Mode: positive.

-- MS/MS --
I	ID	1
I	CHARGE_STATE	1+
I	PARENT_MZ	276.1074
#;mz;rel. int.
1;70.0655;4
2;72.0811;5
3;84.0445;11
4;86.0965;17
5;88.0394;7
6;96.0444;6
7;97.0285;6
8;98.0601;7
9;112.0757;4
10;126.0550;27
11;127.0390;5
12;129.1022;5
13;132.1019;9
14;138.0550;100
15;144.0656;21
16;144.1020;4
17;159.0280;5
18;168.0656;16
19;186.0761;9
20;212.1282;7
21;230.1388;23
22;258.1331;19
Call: The ion is C11H18NO7+. Estimated probability 0.99. tR 0.4 min.
Peak formulas, by exact mass: 70.0655 = C4H8N+; 72.0811 = C4H10N+; 84.0445 = C4H6NO+; 86.0965 = C5H12N+; 88.0394 = C3H6NO2+; 96.0444 = C5H6NO+; 97.0285 = C5H5O2+; 98.0601 = C5H8NO+; 112.0757 = C6H10NO+; 126.0550 = C6H8NO2+; 127.0390 = C6H7O3+; 132.1019 = C6H14NO2+; 138.0550 = C7H8NO2+; 144.0656 = C6H10NO3+; 144.1020 = C7H14NO2+; 159.0280 = C6H7O5+; 168.0656 = C8H10NO3+; 186.0761 = C8H12NO4+ (C3H6O3 lost)
Structure candidates, most likely first: CC(O)=NC1C2OCC(O2)C(O)C1OC(C)C(=O)O as [M+H]+ (18%); N-Acetylmuramic Acid, CC(=O)NC1C(O)OC(CO)C(O)C1OC(C)C(=O)O as [M+H-H2O]+ (16%); other (66%)

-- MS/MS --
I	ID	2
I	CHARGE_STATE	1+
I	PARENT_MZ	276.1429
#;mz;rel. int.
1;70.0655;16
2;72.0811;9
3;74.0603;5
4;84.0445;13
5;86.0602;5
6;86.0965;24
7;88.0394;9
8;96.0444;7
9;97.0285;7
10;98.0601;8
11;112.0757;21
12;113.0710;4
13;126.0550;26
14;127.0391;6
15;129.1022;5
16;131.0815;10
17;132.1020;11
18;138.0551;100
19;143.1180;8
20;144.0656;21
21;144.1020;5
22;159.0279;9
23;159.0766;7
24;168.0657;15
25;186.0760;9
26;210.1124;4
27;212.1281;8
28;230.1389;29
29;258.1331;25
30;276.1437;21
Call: The ion is C12H22NO6+. Estimated probability 1.00. tR 0.4 min.
Peak formulas, by exact mass: 70.0655 = C4H8N+; 72.0811 = C4H10N+; 74.0603 = C3H8NO+; 84.0445 = C4H6NO+; 86.0602 = C4H8NO+; 86.0965 = C5H12N+; 88.0394 = C3H6NO2+; 96.0444 = C5H6NO+; 97.0285 = C5H5O2+; 98.0601 = C5H8NO+; 112.0757 = C6H10NO+; 126.0550 = C6H8NO2+; 127.0391 = C6H7O3+; 132.1020 = C6H14NO2+; 138.0551 = C7H8NO2+; 144.0656 = C6H10NO3+; 144.1020 = C7H14NO2+; 186.0760 = C8H12NO4+ (C4H10O2 lost); 210.1124 = C11H16NO3+ (CH6O3 lost); 212.1281 = C11H18NO3+ (CH2O2 + H2O lost); 230.1389 = C11H20NO4+ (CH2O2 lost); 258.1331 = C12H20NO5+ (H2O lost); 276.1437 = precursor
Structure candidates for C12H23NO7 [M+H-H2O]+, most likely first: CC(C)CC(NC(C=O)C(O)C(O)C(O)CO)C(=O)O (24%); CC(C)CC(NCC(=O)C(O)C(O)C(O)CO)C(=O)O (6%); other (70%)

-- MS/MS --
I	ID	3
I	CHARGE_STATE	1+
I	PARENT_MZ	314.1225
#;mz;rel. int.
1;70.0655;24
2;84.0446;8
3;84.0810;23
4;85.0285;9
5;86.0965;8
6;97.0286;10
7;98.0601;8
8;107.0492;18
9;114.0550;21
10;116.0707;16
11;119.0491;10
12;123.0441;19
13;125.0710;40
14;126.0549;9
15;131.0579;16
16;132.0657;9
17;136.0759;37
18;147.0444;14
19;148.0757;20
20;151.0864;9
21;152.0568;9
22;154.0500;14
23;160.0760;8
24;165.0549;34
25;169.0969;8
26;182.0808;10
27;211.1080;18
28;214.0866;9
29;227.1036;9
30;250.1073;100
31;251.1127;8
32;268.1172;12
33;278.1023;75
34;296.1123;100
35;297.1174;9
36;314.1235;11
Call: C14H20NO7+; most likely C14H19NO7 as [M+H]+. No structure assigned. Likely class: Carboxylic acids and derivatives. Estimated probability 0.97. tR 0.4 min.
Peak formulas, by exact mass: 70.0655 = C4H8N+; 84.0446 = C4H6NO+; 84.0810 = C5H10N+; 85.0285 = C4H5O2+; 86.0965 = C5H12N+; 97.0286 = C5H5O2+; 98.0601 = C5H8NO+; 107.0492 = C7H7O+; 114.0550 = C5H8NO2+; 116.0707 = C5H10NO2+; 119.0491 = C8H7O+; 123.0441 = C7H7O2+; 126.0549 = C6H8NO2+; 132.0657 = C5H10NO3+; 136.0759 = C8H10NO+; 147.0444 = C9H7O2+; 148.0757 = C9H10NO+; 154.0500 = C7H8NO3+; 160.0760 = C10H10NO+; 165.0549 = C9H9O3+; 182.0808 = C9H12NO3+; 214.0866 = C13H12NO2+; 250.1073 = C13H16NO4+ (CH2O2 + H2O lost); 268.1172 = C13H18NO5+ (CH2O2 lost); 278.1023 = C14H16NO5+ (2 H2O lost); 296.1123 = C14H18NO6+ (H2O lost); 314.1235 = precursor
Structure candidates for C14H19NO7 [M+H]+, most likely first: O=C(O)C(Cc1ccc(O)cc1)NCC1(O)OCC(O)C1O (in silico) (13%); O=C(O)C(Cc1ccc(O)cc1)NCC(=O)C(O)C(O)CO (in silico) (6%); other (81%)

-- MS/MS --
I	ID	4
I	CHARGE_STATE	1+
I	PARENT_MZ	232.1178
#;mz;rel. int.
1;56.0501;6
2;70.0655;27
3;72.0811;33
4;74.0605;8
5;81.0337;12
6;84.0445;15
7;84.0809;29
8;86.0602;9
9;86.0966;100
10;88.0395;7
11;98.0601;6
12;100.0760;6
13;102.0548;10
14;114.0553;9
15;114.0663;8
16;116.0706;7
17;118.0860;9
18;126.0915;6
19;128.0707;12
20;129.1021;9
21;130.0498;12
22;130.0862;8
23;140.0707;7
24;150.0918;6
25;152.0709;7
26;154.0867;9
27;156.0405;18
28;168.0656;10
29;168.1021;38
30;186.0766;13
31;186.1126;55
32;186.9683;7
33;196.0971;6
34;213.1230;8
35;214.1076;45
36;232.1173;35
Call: C10H18NO5+; most likely C10H17NO5 as [M+H]+. No structure assigned. Likely class: Carboxylic acids and derivatives. Estimated probability 0.96. tR 0.4 min.
Peak formulas, by exact mass: 56.0501 = C3H6N+; 70.0655 = C4H8N+; 72.0811 = C4H10N+; 74.0605 = C3H8NO+; 81.0337 = C5H5O+; 84.0445 = C4H6NO+; 84.0809 = C5H10N+; 86.0602 = C4H8NO+; 86.0966 = C5H12N+; 88.0395 = C3H6NO2+; 98.0601 = C5H8NO+; 100.0760 = C5H10NO+; 102.0548 = C4H8NO2+; 114.0553 = C5H8NO2+; 116.0706 = C5H10NO2+; 118.0860 = C5H12NO2+; 126.0915 = C7H12NO+; 128.0707 = C6H10NO2+; 130.0498 = C5H8NO3+; 130.0862 = C6H12NO2+; 140.0707 = C7H10NO2+ (C3H8O3 lost); 150.0918 = C9H12NO+ (CH6O4 lost); 152.0709 = C8H10NO2+ (C2H8O3 lost); 154.0867 = C8H12NO2+ (C2H6O3 lost); 168.0656 = C8H10NO3+ (C2H8O2 lost); 168.1021 = C9H14NO2+ (CH2O2 + H2O lost); 186.0766 = C8H12NO4+ (C2H6O lost); 186.1126 = C9H16NO3+ (CH2O2 lost); 196.0971 = C10H14NO3+ (2 H2O lost); 214.1076 = C10H16NO4+ (H2O lost); 232.1173 = precursor

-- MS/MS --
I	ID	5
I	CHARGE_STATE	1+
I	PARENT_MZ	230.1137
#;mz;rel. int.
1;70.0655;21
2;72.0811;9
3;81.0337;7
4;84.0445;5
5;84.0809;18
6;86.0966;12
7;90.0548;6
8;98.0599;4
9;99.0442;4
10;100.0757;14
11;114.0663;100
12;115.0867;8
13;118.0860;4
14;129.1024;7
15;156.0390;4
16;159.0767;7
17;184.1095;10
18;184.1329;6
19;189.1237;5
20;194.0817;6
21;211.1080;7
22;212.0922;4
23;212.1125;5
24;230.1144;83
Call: C9H16N3O4+; most likely C9H15N3O4 as [M+H]+. No structure assigned. Estimated probability 0.74. tR 0.4 min.
Peak formulas, by exact mass: 70.0655 = C4H8N+; 72.0811 = C4H10N+; 81.0337 = C5H5O+; 84.0445 = C4H6NO+; 84.0809 = C5H10N+; 86.0966 = C5H12N+; 90.0548 = C3H8NO2+; 98.0599 = C5H8NO+; 99.0442 = C5H7O2+; 100.0757 = C5H10NO+; 114.0663 = C4H8N3O+; 115.0867 = C5H11N2O+; 118.0860 = C5H12NO2+; 129.1024 = C6H13N2O+; 159.0767 = C6H11N2O3+ (C3H5NO lost); 230.1144 = precursor

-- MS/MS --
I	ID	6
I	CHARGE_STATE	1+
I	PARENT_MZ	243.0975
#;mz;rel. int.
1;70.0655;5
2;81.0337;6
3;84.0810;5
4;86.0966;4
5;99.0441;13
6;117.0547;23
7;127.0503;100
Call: Thymidine, C10H14N2O5, [M+H]+, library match (level 2). SMILES Cc1cn(C2CC(O)C(CO)O2)c(=O)[nH]c1=O. Class: Nucleosides, nucleotides, and analogues / Pyrimidine nucleosides. tR 0.4 min.
Peak formulas, by exact mass: 81.0337 = C5H5O+; 99.0441 = C5H7O2+; 117.0547 = C5H9O3+ (*C1CC(O)C(CO)O1); 127.0503 = C5H7N2O2+ (*n1cc(C)c(=O)[nH]c1=O)

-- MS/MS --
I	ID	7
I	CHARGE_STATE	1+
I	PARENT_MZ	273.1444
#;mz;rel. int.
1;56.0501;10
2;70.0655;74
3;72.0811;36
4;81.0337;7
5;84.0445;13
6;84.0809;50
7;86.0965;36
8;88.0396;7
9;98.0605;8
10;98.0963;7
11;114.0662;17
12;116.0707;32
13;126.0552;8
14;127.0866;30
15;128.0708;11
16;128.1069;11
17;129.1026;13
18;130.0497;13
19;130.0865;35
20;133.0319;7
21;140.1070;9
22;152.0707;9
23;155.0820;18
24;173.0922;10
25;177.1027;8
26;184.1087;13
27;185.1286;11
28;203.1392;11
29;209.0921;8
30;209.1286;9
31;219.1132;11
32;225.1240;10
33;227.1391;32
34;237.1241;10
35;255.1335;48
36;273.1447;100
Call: C12H21N2O5+; most likely C12H20N2O5 as [M+H]+. No structure assigned. Likely class: Carboxylic acids and derivatives. Estimated probability 0.95. tR 0.5 min.
Peak formulas, by exact mass: 56.0501 = C3H6N+; 70.0655 = C4H8N+; 72.0811 = C4H10N+; 81.0337 = C5H5O+; 84.0445 = C4H6NO+; 84.0809 = C5H10N+; 86.0965 = C5H12N+; 88.0396 = C3H6NO2+; 98.0605 = C5H8NO+; 98.0963 = C6H12N+; 116.0707 = C5H10NO2+; 126.0552 = C6H8NO2+; 127.0866 = C6H11N2O+; 128.0708 = C6H10NO2+; 128.1069 = C7H14NO+; 129.1026 = C6H13N2O+; 130.0497 = C5H8NO3+; 130.0865 = C6H12NO2+; 140.1070 = C8H14NO+; 152.0707 = C8H10NO2+; 155.0820 = C7H11N2O2+; 173.0922 = C7H13N2O3+; 177.1027 = C10H13N2O+ (C2H8O4 lost); 185.1286 = C9H17N2O2+ (C3H4O3 lost); 203.1392 = C9H19N2O3+ (C3H2O2 lost); 209.0921 = C10H13N2O3+ (C2H8O2 lost); 209.1286 = C11H17N2O2+ (CH2O2 + H2O lost); 219.1132 = C12H15N2O2+ (3 H2O lost); 225.1240 = C11H17N2O3+ (CH4O2 lost); 227.1391 = C11H19N2O3+ (CH2O2 lost); 237.1241 = C12H17N2O3+ (2 H2O lost); 255.1335 = C12H19N2O4+ (H2O lost); 273.1447 = precursor
Structure candidates for C12H20N2O5 [M+H]+, most likely first: NCCCCC(NC(=O)CC=CCC(=O)O)C(=O)O (in silico) (15%); NC(CCCCC(=O)O)C(=O)N1CCCC1C(=O)O (6%); other (79%)

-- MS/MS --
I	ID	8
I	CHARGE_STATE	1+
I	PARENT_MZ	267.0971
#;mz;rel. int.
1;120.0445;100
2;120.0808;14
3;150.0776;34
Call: [M+H]+ of C12H14N2O5: Aminobenzoyl-glutamate, Nc1ccc(C(=O)NC(CCC(=O)O)C(=O)O)cc1. Likely class: Carboxylic acids and derivatives. Estimated probability 0.96. tR 0.5 min.
Peak formulas, by exact mass: 120.0445 = C7H6NO+ (*C(=O)c1ccc(N)cc1); 120.0808 = C8H10N+
Structure candidates for C12H14N2O5 [M+H]+, most likely first: Aminobenzoyl-glutamate, Nc1ccc(C(=O)NC(CCC(=O)O)C(=O)O)cc1 (96%); other (4%)

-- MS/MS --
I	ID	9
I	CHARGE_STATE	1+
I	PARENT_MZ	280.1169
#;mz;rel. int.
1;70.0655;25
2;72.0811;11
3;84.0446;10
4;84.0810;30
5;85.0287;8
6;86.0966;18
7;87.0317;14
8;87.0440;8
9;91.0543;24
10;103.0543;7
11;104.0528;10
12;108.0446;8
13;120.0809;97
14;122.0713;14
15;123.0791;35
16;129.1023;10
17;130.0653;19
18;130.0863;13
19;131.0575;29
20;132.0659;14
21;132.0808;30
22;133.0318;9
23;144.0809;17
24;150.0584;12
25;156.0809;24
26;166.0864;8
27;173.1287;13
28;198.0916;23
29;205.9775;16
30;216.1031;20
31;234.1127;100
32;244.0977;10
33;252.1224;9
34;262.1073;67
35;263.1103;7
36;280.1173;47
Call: The ion is C14H18NO5+. Likely class: Carboxylic acids and derivatives. Estimated probability 0.99. tR 0.5 min.
Peak formulas, by exact mass: 70.0655 = C4H8N+; 72.0811 = C4H10N+; 84.0446 = C4H6NO+; 84.0810 = C5H10N+; 85.0287 = C4H5O2+; 86.0966 = C5H12N+; 87.0440 = C4H7O2+; 91.0543 = C7H7+; 103.0543 = C8H7+; 108.0446 = C6H6NO+; 120.0809 = C8H10N+; 130.0653 = C9H8N+; 130.0863 = C6H12NO2+; 132.0659 = C5H10NO3+; 132.0808 = C9H10N+; 144.0809 = C10H10N+; 156.0809 = C11H10N+; 166.0864 = C9H12NO2+; 198.0916 = C13H12NO+ (CH6O4 lost); 234.1127 = C13H16NO3+ (CH2O2 lost); 244.0977 = C14H14NO3+ (2 H2O lost); 252.1224 = C13H18NO4+ (CO lost); 262.1073 = C14H16NO4+ (H2O lost); 280.1173 = precursor
Structure candidates for C14H19NO6 [M+H-H2O]+, most likely first: O=C(O)C(Cc1ccccc1)NCC(=O)C(O)C(O)CO (27%); O=C(O)C(Cc1ccccc1)NCC1(O)OCC(O)C1O (11%); other (62%)

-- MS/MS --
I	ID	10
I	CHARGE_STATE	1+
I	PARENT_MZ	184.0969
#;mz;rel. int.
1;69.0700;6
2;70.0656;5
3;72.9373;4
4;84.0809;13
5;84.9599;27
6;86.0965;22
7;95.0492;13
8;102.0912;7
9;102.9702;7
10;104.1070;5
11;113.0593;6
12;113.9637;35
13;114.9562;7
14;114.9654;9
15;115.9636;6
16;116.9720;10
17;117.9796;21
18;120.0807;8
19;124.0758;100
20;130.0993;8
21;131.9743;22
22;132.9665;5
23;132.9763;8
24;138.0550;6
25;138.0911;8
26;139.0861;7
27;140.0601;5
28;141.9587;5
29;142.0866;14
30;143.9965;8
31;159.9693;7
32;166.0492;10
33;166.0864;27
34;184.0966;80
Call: The ion is C9H14NO3+. Estimated probability 1.00. tR 0.5 min.
Peak formulas, by exact mass: 69.0700 = C5H9+; 70.0656 = C4H8N+; 84.0809 = C5H10N+; 86.0965 = C5H12N+ (C4H2O3 lost); 95.0492 = C6H7O+ (C3H7NO2 lost); 102.0912 = C5H12NO+ (C4H2O2 lost); 113.0593 = C6H9O2+ (C3H5NO lost); 120.0807 = C8H10N+ (CH2O2 + H2O lost); 124.0758 = C7H10NO+ (C2H4O2 lost); 138.0550 = C7H8NO2+ (C2H6O lost); 138.0911 = C8H12NO+ (CH2O2 lost); 142.0866 = C7H12NO2+ (C2H2O lost); 166.0864 = C9H12NO2+ (H2O lost); 184.0966 = precursor

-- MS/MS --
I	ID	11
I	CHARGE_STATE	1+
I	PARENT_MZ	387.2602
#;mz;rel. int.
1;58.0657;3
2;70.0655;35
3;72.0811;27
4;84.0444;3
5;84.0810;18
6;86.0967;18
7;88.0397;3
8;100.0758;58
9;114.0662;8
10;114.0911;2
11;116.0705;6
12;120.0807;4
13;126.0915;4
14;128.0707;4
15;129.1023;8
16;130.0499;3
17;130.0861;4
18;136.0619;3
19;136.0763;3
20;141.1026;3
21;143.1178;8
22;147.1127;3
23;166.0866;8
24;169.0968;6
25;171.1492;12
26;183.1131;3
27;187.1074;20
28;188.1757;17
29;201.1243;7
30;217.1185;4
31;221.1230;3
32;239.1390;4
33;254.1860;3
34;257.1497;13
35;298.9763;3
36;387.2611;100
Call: C18H35N4O5+; most likely C18H34N4O5 as [M+H]+. No structure assigned. Likely class: Carboxylic acids and derivatives. Estimated probability 0.96. tR 0.6 min.
Peak formulas, by exact mass: 58.0657 = C3H8N+; 70.0655 = C4H8N+; 72.0811 = C4H10N+; 84.0444 = C4H6NO+; 84.0810 = C5H10N+; 86.0967 = C5H12N+; 88.0397 = C3H6NO2+; 100.0758 = C5H10NO+; 114.0662 = C4H8N3O+; 114.0911 = C6H12NO+; 116.0705 = C5H10NO2+; 120.0807 = C8H10N+; 126.0915 = C7H12NO+; 128.0707 = C6H10NO2+; 129.1023 = C6H13N2O+; 130.0499 = C5H8NO3+; 130.0861 = C6H12NO2+; 136.0763 = C8H10NO+; 141.1026 = C7H13N2O+; 143.1178 = C7H15N2O+; 147.1127 = C6H15N2O2+; 166.0866 = C9H12NO2+; 169.0968 = C8H13N2O2+; 171.1492 = C9H19N2O+; 183.1131 = C9H15N2O2+; 187.1074 = C8H15N2O3+; 188.1757 = C9H22N3O+; 201.1243 = C9H17N2O3+; 217.1185 = C9H17N2O4+; 239.1390 = C12H19N2O3+; 254.1860 = C13H24N3O2+; 257.1497 = C12H21N2O4+; 387.2611 = precursor

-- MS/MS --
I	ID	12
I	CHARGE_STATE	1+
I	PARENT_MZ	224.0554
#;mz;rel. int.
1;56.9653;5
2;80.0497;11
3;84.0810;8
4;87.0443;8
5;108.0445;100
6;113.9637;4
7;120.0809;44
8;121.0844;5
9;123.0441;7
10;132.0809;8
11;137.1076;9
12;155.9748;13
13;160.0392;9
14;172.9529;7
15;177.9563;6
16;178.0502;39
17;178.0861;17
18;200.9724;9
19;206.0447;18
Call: C10H10NO5+; most likely C10H9NO5 as [M+H]+. No structure assigned. Estimated probability 0.70. tR 0.6 min.
Peak formulas, by exact mass: 80.0497 = C5H6N+; 87.0443 = C4H7O2+; 108.0445 = C6H6NO+; 123.0441 = C7H7O2+; 160.0392 = C9H6NO2+ (CH2O2 + H2O lost); 178.0502 = C9H8NO3+ (CH2O2 lost); 206.0447 = C10H8NO4+ (H2O lost)
Structure candidates for C10H9NO5 [M+H]+, most likely first: O=Cc1ccc2n1C(CC(=O)O)C(=O)OC2 (in silico) (9%); O=C1C=CC(=NC(CC(=O)O)C(=O)O)C=C1 (in silico) (4%); other (87%)

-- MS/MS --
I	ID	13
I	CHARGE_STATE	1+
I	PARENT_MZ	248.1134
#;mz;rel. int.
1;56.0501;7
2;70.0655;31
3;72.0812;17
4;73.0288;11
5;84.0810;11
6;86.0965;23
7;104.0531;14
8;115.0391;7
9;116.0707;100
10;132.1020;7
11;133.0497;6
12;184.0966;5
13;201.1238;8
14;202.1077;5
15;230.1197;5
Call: C10H18NO6+; most likely C10H17NO6 as [M+H]+. No structure assigned. Likely class: Carboxylic acids and derivatives. Estimated probability 0.82. tR 0.6 min.
Peak formulas, by exact mass: 56.0501 = C3H6N+; 70.0655 = C4H8N+; 72.0812 = C4H10N+; 73.0288 = C3H5O2+; 84.0810 = C5H10N+; 86.0965 = C5H12N+; 115.0391 = C5H7O3+; 116.0707 = C5H10NO2+; 132.1020 = C6H14NO2+; 133.0497 = C5H9O4+; 184.0966 = C9H14NO3+ (CH2O2 + H2O lost); 202.1077 = C9H16NO4+ (CH2O2 lost)
Structure candidates for C10H17NO6 [M+H]+, most likely first: O=C(O)C1CCCN1C1OCC(O)C(O)C1O (11%); O=C(O)C1CCCN1C1OC(CO)C(O)C1O (in silico) (7%); O=C(OC1C(CO)OC(O)C1O)C1CCCN1 (5%); other (77%)

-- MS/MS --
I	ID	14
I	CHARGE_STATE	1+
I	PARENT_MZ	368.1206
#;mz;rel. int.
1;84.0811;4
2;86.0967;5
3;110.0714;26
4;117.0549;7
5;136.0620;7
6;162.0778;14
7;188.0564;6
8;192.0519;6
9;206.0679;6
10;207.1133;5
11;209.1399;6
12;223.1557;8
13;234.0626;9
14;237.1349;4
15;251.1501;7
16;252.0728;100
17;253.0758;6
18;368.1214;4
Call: C14H18N5O7+; most likely C14H17N5O7 as [M+H]+. No structure assigned. Likely class: Purine nucleosides. Estimated probability 0.96. tR 0.6 min.
Peak formulas, by exact mass: 84.0811 = C5H10N+; 86.0967 = C5H12N+; 110.0714 = C5H8N3+; 117.0549 = C5H9O3+; 136.0620 = C5H6N5+; 162.0778 = C7H8N5+; 188.0564 = C8H6N5O+; 192.0519 = C7H6N5O2+; 206.0679 = C8H8N5O2+; 207.1133 = C11H15N2O2+; 234.0626 = C9H8N5O3+; 237.1349 = C11H17N4O2+; 252.0728 = C9H10N5O4+; 368.1214 = precursor
Structure candidates for C14H17N5O7 [M+H]+, most likely first: O=C(O)CC(Nc1ncnc2c1ncn2C1CC(O)C(CO)O1)C(=O)O (in silico) (21%); other (79%)

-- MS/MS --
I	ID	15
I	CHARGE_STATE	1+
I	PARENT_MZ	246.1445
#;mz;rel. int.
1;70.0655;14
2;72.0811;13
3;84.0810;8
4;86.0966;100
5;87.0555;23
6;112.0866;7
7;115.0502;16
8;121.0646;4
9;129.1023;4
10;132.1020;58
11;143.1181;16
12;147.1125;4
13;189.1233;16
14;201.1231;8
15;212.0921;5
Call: Level 3: related to the [M+H]+ ion of aspartylleucine, CC(C)CC(NC(=O)C(N)CC(=O)O)C(=O)O, with +HN -O (-0.9840 Da). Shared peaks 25, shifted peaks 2. Likely C10H19N3O4, observed as [M+H]+. Probably O replaced by NH (such as acid to amide); the site is not known. Treat the relationship as a lead only. tR 0.6 min.
Peak formulas, by exact mass: 70.0655 = C4H8N+; 72.0811 = C4H10N+; 84.0810 = C5H10N+; 86.0966 = C5H12N+; 87.0555 = C3H7N2O+; 115.0502 = C4H7N2O2+; 129.1023 = C6H13N2O+; 132.1020 = C6H14NO2+; 143.1181 = C7H15N2O+; 189.1233 = C8H17N2O3+ (C2H3NO lost); 201.1231 = C9H17N2O3+ (CH3NO lost)

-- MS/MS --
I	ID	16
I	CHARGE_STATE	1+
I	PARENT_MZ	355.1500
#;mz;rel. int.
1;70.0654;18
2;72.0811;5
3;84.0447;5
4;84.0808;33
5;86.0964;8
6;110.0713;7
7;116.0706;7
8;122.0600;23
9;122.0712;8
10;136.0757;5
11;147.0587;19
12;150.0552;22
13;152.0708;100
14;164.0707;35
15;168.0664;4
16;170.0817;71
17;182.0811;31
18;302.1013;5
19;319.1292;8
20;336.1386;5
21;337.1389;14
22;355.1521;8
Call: C16H23N2O7+; most likely C16H22N2O7 as [M+H]+. No structure assigned. Estimated probability 0.81. tR 0.7 min.
Peak formulas, by exact mass: 70.0654 = C4H8N+; 72.0811 = C4H10N+; 84.0447 = C4H6NO+; 84.0808 = C5H10N+; 86.0964 = C5H12N+; 116.0706 = C5H10NO2+; 122.0600 = C7H8NO+; 136.0757 = C8H10NO+; 150.0552 = C8H8NO2+; 152.0708 = C8H10NO2+; 164.0707 = C9H10NO2+; 168.0664 = C8H10NO3+; 170.0817 = C8H12NO3+; 182.0811 = C9H12NO3+; 302.1013 = C16H16NO5+ (2 H2O + NH3 lost); 319.1292 = C16H19N2O5+ (2 H2O lost); 337.1389 = C16H21N2O6+ (H2O lost); 355.1521 = precursor

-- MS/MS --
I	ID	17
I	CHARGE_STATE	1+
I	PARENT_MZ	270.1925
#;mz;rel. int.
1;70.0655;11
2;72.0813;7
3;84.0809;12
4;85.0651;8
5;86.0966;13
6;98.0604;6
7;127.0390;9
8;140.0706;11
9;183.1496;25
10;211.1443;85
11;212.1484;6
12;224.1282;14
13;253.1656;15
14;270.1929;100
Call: C12H24N5O2+; most likely C12H23N5O2 as [M+H]+. No structure assigned. Likely class: Carboxylic acids and derivatives. Estimated probability 0.90. tR 0.7 min.
Peak formulas, by exact mass: 70.0655 = C4H8N+; 72.0813 = C4H10N+; 84.0809 = C5H10N+; 85.0651 = C5H9O+; 86.0966 = C5H12N+; 98.0604 = C5H8NO+; 140.0706 = C7H10NO2+; 183.1496 = C10H19N2O+ (C2H5N3O lost); 211.1443 = C11H19N2O2+ (CH5N3 lost); 253.1656 = C12H21N4O2+ (NH3 lost); 270.1929 = precursor
Structure candidates for C12H23N5O2 [M+H]+, most likely first: cyclo(L-Leu-Arg), CC(C)CC1NC(=O)C(CCCNC(=N)N)NC1=O (45%); CCC(C)C1NC(=O)C(CCCNC(=N)N)NC1=O (in silico) (4%); other (51%)

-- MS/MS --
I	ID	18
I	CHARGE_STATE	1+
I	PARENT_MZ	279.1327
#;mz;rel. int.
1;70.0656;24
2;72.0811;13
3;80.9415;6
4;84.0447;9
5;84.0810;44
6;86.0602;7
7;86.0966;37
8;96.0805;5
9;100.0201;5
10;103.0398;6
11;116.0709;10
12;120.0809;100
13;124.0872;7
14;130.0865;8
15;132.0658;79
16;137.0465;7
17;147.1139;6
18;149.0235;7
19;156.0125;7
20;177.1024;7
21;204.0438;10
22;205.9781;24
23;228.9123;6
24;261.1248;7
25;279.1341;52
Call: C14H19N2O4+; most likely C14H18N2O4 as [M+H]+. No structure assigned. Likely class: Carboxylic acids and derivatives. Estimated probability 0.96. tR 0.7 min.
Peak formulas, by exact mass: 70.0656 = C4H8N+; 72.0811 = C4H10N+; 84.0447 = C4H6NO+; 84.0810 = C5H10N+; 86.0602 = C4H8NO+; 86.0966 = C5H12N+; 96.0805 = C6H10N+; 103.0398 = C4H7O3+; 116.0709 = C5H10NO2+; 120.0809 = C8H10N+; 130.0865 = C6H12NO2+; 132.0658 = C5H10NO3+; 149.0235 = C8H5O3+; 177.1024 = C10H13N2O+; 279.1341 = precursor
Structure candidates for C14H18N2O4 [M+H]+, most likely first: NC(Cc1ccccc1)C(=O)N1CC(O)CC1C(=O)O (39%); other (61%)
